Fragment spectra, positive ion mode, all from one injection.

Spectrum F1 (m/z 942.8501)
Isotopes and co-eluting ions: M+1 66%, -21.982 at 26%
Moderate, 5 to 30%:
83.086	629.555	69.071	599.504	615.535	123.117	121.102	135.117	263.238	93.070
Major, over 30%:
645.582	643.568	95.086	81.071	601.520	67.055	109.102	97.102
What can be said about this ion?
Level 3: TG 57:4 | C60H108O6 | [M+NH4]+. RT 889 s.
Peak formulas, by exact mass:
- 645.582 C42H77O4+
- 643.568 C42H75O4+
- 629.555 C41H73O4+
- 615.535 C40H71O4+
- 601.520 C39H69O4+
- 599.504 C39H67O4+
- 263.238 C18H31O+
- 135.117 C10H15+
- 123.117 C9H15+
- 121.102 C9H13+
- 109.102 C8H13+
- 97.102 C7H13+
- 95.086 C7H11+
- 93.070 C7H9+
- 83.086 C6H11+
- 81.071 C6H9+
- 69.071 C5H9+
- 67.055 C5H7+

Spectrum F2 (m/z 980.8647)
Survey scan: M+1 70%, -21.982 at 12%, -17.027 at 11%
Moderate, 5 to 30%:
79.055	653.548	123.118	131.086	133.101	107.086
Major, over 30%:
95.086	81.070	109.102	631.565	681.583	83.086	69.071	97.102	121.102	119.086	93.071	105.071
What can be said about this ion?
triacylglycerol; TG 60:6; C63H110O6; [M+NH4]+. RT 890 s.
Peak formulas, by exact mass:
- 681.583 C45H77O4+
- 133.101 C10H13+
- 131.086 C10H11+
- 123.118 C9H15+
- 121.102 C9H13+
- 119.086 C9H11+
- 109.102 C8H13+
- 107.086 C8H11+
- 105.071 C8H9+
- 97.102 C7H13+
- 95.086 C7H11+
- 93.071 C7H9+
- 83.086 C6H11+
- 81.070 C6H9+
- 79.055 C6H7+
- 69.071 C5H9+

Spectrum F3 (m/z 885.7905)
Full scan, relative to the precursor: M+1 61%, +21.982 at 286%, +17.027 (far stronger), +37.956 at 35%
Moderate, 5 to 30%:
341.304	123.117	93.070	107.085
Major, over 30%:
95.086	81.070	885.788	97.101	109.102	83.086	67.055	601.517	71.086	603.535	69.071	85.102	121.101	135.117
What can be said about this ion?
[M+H]+ of C57H104O6. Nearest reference: TG 54:3; the fit is partial. Belongs to triacylglycerol. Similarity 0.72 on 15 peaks. RT 888 s.
Peak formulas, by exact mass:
- 885.788 C57H105O6+ (precursor)
- 603.535 C39H71O4+
- 135.117 C10H15+
- 123.117 C9H15+
- 121.101 C9H13+
- 109.102 C8H13+
- 97.101 C7H13+
- 95.086 C7H11+
- 83.086 C6H11+
- 81.070 C6H9+
- 69.071 C5H9+
- 67.055 C5H7+

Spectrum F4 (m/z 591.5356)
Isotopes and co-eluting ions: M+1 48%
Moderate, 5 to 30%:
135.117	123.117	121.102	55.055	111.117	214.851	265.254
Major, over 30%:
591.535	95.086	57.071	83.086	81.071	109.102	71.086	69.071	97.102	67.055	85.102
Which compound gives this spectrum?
Ion formula C38H71O4+; adduct and structure open. Likely class: Glycerolipids. RT 889 s.
Peak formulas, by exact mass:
- 591.535 C38H71O4+ (precursor)
- 265.254 C18H33O+
- 135.117 C10H15+
- 123.117 C9H15+
- 121.102 C9H13+
- 111.117 C8H15+
- 109.102 C8H13+
- 97.102 C7H13+
- 95.086 C7H11+
- 85.102 C6H13+
- 83.086 C6H11+
- 81.071 C6H9+
- 71.086 C5H11+
- 69.071 C5H9+
- 67.055 C5H7+
- 57.071 C4H9+
- 55.055 C4H7+

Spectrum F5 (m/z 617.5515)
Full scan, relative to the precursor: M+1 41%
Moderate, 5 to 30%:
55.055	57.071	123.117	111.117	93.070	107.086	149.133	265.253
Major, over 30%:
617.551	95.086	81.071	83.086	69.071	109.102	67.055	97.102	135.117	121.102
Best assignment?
Ion formula C40H73O4+; adduct and structure open. RT 889 s.
Peak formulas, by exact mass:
- 617.551 C40H73O4+ (precursor)
- 265.253 C18H33O+
- 149.133 C11H17+
- 135.117 C10H15+
- 123.117 C9H15+
- 121.102 C9H13+
- 111.117 C8H15+
- 109.102 C8H13+
- 107.086 C8H11+
- 97.102 C7H13+
- 95.086 C7H11+
- 93.070 C7H9+
- 83.086 C6H11+
- 81.071 C6H9+
- 69.071 C5H9+
- 67.055 C5H7+
- 57.071 C4H9+
- 55.055 C4H7+

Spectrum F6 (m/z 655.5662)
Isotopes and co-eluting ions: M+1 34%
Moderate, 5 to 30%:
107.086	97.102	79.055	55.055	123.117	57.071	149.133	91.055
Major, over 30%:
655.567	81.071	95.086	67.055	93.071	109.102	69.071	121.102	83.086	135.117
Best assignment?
Ion formula C43H75O4+; adduct and structure open. Likely class: Glycerolipids. RT 885 s.
Peak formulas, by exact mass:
- 655.567 C43H75O4+ (precursor)
- 149.133 C11H17+
- 135.117 C10H15+
- 123.117 C9H15+
- 121.102 C9H13+
- 109.102 C8H13+
- 107.086 C8H11+
- 97.102 C7H13+
- 95.086 C7H11+
- 93.071 C7H9+
- 91.055 C7H7+
- 83.086 C6H11+
- 81.071 C6H9+
- 79.055 C6H7+
- 69.071 C5H9+
- 67.055 C5H7+
- 57.071 C4H9+
- 55.055 C4H7+

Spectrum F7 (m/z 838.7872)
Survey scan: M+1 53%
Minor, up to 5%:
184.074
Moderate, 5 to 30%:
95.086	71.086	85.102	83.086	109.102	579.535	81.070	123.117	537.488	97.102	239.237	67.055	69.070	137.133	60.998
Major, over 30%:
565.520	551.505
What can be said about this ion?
Lipid: TG 49:0 (C52H100O6, [M+NH4]+). RT 893 s.
Peak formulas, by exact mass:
- 579.535 C37H71O4+
- 565.520 C36H69O4+
- 551.505 C35H67O4+
- 537.488 C34H65O4+
- 239.237 C16H31O+
- 137.133 C10H17+
- 123.117 C9H15+
- 109.102 C8H13+
- 97.102 C7H13+
- 95.086 C7H11+
- 85.102 C6H13+
- 83.086 C6H11+
- 81.070 C6H9+
- 71.086 C5H11+
- 69.070 C5H9+
- 67.055 C5H7+

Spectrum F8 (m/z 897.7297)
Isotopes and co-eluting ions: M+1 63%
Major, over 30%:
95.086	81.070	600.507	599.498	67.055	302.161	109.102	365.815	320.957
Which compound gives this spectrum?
Tentative composition C55H102KO6+. RT 884 s.
Peak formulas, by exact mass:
- 109.102 C8H13+
- 95.086 C7H11+
- 81.070 C6H9+
- 67.055 C5H7+

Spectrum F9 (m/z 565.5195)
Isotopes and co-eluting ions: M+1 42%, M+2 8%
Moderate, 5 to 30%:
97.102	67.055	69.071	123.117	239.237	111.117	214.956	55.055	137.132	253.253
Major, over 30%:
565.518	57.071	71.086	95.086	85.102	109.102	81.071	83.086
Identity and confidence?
Ion formula C36H69O4+; adduct and structure open. Likely class: Glycerolipids. RT 892 s.
Peak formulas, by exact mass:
- 565.518 C36H69O4+ (precursor)
- 253.253 C17H33O+
- 239.237 C16H31O+
- 137.132 C10H17+
- 123.117 C9H15+
- 111.117 C8H15+
- 109.102 C8H13+
- 97.102 C7H13+
- 95.086 C7H11+
- 85.102 C6H13+
- 83.086 C6H11+
- 81.071 C6H9+
- 71.086 C5H11+
- 69.071 C5H9+
- 67.055 C5H7+
- 57.071 C4H9+
- 55.055 C4H7+

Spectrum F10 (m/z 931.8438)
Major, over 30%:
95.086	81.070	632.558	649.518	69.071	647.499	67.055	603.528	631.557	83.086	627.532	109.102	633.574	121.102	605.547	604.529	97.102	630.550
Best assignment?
Ion formula C58H111N2O6+; adduct and structure open. Another ion of the same compound would help confirm this. RT 878 s.
Peak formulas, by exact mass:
- 649.518 C38H69N2O6+
- 631.557 C40H73NO4+•
- 630.550 C40H72NO4+
- 627.532 C36H71N2O6+
- 605.547 C34H73N2O6+
- 121.102 C9H13+
- 109.102 C8H13+
- 97.102 C7H13+
- 95.086 C7H11+
- 83.086 C6H11+
- 81.070 C6H9+
- 69.071 C5H9+
- 67.055 C5H7+

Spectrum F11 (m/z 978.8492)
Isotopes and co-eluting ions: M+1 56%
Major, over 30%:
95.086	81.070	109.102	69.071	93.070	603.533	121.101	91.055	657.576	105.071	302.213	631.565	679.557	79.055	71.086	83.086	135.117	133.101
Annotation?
Ion formula C63H112NO6+; adduct and structure open. Likely class: Glycerolipids. RT 878 s.
Peak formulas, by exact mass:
- 679.557 C44H73NO4+•
- 302.213 C19H28NO2+
- 135.117 C10H15+
- 133.101 C10H13+
- 121.101 C9H13+
- 109.102 C8H13+
- 105.071 C8H9+
- 95.086 C7H11+
- 93.070 C7H9+
- 91.055 C7H7+
- 83.086 C6H11+
- 81.070 C6H9+
- 79.055 C6H7+
- 71.086 C5H11+
- 69.071 C5H9+

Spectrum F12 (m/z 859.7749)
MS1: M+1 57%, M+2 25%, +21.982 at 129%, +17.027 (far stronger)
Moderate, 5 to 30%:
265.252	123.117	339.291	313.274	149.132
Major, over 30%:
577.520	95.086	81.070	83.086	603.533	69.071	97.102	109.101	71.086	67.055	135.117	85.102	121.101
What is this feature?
Ion C55H103O6+, likely [M+H]+ of C55H102O6; structure open. Likely class: Glycerolipids. RT 881 s.
Peak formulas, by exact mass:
- 577.520 C37H69O4+
- 339.291 C21H39O3+
- 313.274 C19H37O3+
- 149.132 C11H17+
- 135.117 C10H15+
- 123.117 C9H15+
- 121.101 C9H13+
- 109.101 C8H13+
- 97.102 C7H13+
- 95.086 C7H11+
- 85.102 C6H13+
- 83.086 C6H11+
- 81.070 C6H9+
- 71.086 C5H11+
- 69.071 C5H9+
- 67.055 C5H7+

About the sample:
Species: Mus musculus
Instrument: Thermo Q Exactive HF-X Orbitrap
Genotype: p53 K316P mutant
Extract: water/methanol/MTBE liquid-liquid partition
Strain: C57BL/6J
Material: liver
Method: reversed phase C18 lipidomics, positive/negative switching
Sample metadata: chromatography: Reversed phase; Acquity BEH C18 (100 x 2.1mm, 1.7um)
Project: p53 K316P mutation results in increased liver triglyceride levels and increased rates of de novo lipogenesis.
Accession: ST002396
